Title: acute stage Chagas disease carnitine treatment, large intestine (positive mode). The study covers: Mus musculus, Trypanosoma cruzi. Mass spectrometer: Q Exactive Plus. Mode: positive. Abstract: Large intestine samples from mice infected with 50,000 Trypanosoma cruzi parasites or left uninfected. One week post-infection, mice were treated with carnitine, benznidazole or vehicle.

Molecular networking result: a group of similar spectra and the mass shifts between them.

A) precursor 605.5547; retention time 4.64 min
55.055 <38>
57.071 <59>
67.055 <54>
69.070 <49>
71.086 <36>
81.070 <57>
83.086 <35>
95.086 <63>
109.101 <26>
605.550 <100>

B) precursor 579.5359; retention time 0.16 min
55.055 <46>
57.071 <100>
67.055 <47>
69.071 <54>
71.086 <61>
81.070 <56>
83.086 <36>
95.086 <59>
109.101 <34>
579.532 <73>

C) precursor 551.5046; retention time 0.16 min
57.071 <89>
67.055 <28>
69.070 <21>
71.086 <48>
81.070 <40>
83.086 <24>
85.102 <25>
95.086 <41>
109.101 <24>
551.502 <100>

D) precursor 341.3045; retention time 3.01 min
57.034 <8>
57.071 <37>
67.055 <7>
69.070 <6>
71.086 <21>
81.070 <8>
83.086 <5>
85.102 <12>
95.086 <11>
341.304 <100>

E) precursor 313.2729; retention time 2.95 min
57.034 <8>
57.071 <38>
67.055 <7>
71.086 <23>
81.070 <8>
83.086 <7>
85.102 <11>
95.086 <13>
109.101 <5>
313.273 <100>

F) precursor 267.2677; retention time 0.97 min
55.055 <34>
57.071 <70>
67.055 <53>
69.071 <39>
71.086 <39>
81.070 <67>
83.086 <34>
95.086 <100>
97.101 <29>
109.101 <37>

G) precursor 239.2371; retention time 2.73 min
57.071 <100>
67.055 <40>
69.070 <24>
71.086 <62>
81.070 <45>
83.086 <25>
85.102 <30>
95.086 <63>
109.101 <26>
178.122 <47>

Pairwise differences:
A - B: 26.019 (+C2H2)
B - C: 28.031 (+C2H4)
B - F: 312.268 (+C19H36O3)
C - E: 238.232 (+C16H30O)
C - G: 312.267 (+C19H36O3)
D - E: 28.032 (+C2H4)

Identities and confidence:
A: Ion C39H73O4+, likely [M+H-H2O]+ of C39H74O5; structure open. Likely class: Glycerolipids.
B: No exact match. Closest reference: DG 34:1 ([M+H-H2O]+ 577.5190), shifted by +2.0157 (+H2). That gives C37H71O4+. Suggests two more hydrogens (a reduced form). The formula is firmer than the structure.
C: B -C2H4, so C35H67O4+; structure inferred from the neighbour only.
F: Fragment formulas: 95.086 C7H11+, 81.070 C6H9+, 67.055 C5H7+, 57.071 C4H9+. Ion formula C18H35O+; adduct and structure open. Estimated probability 1.00.
E: Fragments: 95.086 C7H11+, 85.102 C6H13+, 71.086 C5H11+, 57.071 C4H9+. Ion formula C19H37O3+; adduct and structure open. Possibly formed in the source. Estimated probability 1.00.
G: Ion formula C16H31O+; adduct and structure open.
D: Ion formula C21H41O3+; adduct and structure open. Likely class: Glycerolipids.
